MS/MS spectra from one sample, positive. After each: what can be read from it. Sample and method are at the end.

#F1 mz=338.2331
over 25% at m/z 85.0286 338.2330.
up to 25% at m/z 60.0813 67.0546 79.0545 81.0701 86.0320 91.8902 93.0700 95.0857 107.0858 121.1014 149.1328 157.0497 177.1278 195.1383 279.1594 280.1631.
[M+H]+ of CAR 12:3, C19H31NO4 (rule-based lipid annotation). The chain is known only by its carbons and double bonds. Eluted at 3.7 min.

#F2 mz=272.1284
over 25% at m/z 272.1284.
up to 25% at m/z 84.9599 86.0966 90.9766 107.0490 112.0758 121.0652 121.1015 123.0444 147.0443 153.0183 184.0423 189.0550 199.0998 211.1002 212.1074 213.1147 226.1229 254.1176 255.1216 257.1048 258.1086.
Ion formula C16H18NO3+; adduct and structure open. Eluted at 3.7 min.

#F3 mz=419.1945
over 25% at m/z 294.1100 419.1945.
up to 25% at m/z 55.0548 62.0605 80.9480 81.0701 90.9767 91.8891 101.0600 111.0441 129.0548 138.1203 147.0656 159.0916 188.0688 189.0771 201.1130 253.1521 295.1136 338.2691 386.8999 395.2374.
Ion formula C23H28N2NaO4+; adduct and structure open. Another ion of the same compound would help confirm this. Eluted at 3.7 min.

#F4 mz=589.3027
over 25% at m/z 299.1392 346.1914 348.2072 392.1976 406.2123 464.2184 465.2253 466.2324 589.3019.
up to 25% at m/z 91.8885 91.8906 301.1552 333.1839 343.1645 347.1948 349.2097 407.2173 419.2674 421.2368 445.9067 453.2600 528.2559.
C33H41N4O6+; most likely C33H40N4O6 as [M+H]+. No structure assigned. Class: Tetrapyrroles and derivatives. Eluted at 3.7 min.

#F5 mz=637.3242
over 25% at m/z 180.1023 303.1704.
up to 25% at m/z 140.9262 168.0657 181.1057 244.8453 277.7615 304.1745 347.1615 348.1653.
Unassigned. Eluted at 3.8 min.

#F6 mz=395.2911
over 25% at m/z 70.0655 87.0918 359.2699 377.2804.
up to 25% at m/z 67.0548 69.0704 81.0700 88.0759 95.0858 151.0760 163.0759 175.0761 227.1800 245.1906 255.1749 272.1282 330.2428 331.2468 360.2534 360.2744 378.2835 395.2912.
C22H39N2O4+; most likely C22H38N2O4 as [M+H]+. No structure assigned. Eluted at 3.8 min.

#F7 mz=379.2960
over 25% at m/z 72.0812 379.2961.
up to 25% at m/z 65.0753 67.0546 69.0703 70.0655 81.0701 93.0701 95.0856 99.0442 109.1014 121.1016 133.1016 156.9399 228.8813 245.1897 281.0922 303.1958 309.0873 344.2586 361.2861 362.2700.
C22H39N2O3+; most likely C22H38N2O3 as [M+H]+. No structure assigned. Eluted at 3.8 min.

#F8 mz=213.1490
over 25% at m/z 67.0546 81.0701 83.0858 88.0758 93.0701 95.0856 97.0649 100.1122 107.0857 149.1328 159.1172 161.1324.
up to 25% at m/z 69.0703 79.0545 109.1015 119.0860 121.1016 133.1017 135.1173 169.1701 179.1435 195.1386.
Ion formula C12H21O3+; adduct and structure open. Eluted at 3.9 min.

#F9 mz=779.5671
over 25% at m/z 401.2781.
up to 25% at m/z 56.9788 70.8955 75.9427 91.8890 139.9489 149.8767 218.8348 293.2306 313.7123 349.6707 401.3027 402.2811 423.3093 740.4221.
No confident match or formula. Eluted at 3.9 min.

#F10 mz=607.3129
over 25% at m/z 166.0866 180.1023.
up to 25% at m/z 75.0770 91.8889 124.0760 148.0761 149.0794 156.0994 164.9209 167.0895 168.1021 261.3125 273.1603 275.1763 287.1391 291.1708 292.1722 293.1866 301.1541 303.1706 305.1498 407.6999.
C33H43N4O7+; most likely C33H42N4O7 as [M+H]+. No structure assigned. Class: Tetrapyrroles and derivatives. Eluted at 3.9 min.

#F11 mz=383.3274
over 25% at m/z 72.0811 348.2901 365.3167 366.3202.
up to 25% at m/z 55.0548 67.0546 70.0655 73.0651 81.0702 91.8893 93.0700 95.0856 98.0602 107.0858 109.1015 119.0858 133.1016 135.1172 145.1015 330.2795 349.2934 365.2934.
C22H43N2O3+; most likely C22H42N2O3 as [M+H]+. No structure assigned. Eluted at 3.9 min.

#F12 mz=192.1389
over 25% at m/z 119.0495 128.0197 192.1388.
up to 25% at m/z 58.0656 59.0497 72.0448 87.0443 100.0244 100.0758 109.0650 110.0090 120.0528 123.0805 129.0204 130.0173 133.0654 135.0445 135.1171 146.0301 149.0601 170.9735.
Ion formula C12H18NO+; adduct and structure open. Class: Benzene and substituted derivatives. Eluted at 4.0 min.

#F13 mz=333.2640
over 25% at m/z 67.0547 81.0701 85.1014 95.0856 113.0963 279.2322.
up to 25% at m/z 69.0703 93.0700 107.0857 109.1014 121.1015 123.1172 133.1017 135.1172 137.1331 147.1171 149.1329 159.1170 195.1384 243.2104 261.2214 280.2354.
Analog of FA 18:1;O2; mass difference +18.0106, +H2O. Ion formula C18H37O5+. Suggests water added: a hydrated form, or a less dehydrated ion of the same compound. The link is tentative. Eluted at 4.0 min.

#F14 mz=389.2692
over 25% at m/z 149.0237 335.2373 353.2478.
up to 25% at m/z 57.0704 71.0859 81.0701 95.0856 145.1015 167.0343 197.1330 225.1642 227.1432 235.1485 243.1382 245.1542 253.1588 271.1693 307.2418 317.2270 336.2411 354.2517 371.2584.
Ion formula C24H37O4+; adduct and structure open. Class: Steroids and steroid derivatives. Eluted at 4.0 min.

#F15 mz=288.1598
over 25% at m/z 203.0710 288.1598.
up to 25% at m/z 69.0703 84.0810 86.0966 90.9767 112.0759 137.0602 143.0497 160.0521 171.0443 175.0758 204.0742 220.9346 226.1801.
Ion formula C17H22NO3+; adduct and structure open. Class: Phenols. Eluted at 4.0 min.

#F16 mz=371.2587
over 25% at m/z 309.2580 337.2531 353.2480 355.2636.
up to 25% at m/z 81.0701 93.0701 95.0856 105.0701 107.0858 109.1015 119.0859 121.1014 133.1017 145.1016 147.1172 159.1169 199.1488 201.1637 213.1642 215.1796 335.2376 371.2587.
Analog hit: 12-Ketolithocholic acid | CC(CCC(=O)O)C1CCC2C3CCC4CC(O)CCC4(C)C3CC(=O)C12C | [M+H-H2O]+ | delta -2.0157 | -H2. That gives C24H35O3+. The formula is firmer than the structure. Co-elutes with F14, which gives this ion as a fragment: possibly formed in the source. Eluted at 4.0 min.

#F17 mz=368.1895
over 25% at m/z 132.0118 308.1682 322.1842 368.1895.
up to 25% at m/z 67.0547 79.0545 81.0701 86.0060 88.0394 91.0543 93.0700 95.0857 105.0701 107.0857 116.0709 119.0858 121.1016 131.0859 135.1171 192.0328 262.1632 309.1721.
C19H30NO4S+; most likely C19H29NO4S as [M+H]+. No structure assigned. Eluted at 4.1 min.

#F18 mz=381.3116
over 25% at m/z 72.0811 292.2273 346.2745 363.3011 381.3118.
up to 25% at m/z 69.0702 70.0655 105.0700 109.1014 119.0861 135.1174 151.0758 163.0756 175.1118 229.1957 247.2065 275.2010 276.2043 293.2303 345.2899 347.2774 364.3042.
C22H41N2O3+; most likely C22H40N2O3 as [M+H]+. No structure assigned. Eluted at 4.1 min.

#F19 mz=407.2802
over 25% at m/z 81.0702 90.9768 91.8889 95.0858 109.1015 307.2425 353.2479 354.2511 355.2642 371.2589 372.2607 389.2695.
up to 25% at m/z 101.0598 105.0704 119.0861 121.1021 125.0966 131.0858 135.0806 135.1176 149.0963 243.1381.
Ion formula C24H39O5+; adduct and structure open. Class: Steroids and steroid derivatives. Eluted at 4.1 min.

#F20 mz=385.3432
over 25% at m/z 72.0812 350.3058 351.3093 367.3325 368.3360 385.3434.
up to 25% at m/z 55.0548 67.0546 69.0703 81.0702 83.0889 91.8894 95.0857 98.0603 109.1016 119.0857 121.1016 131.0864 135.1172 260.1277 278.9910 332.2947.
C22H45N2O3+; most likely C22H44N2O3 as [M+H]+. No structure assigned. Eluted at 4.1 min.

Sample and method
Sample origin: Homo sapiens
Mass spectrometer: Q Exactive
Preparation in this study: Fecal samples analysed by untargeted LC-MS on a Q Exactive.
Clinical group: inflammatory bowel disease
Material: feces
Dataset: IBD Stool Samples Metabolomics
Keywords: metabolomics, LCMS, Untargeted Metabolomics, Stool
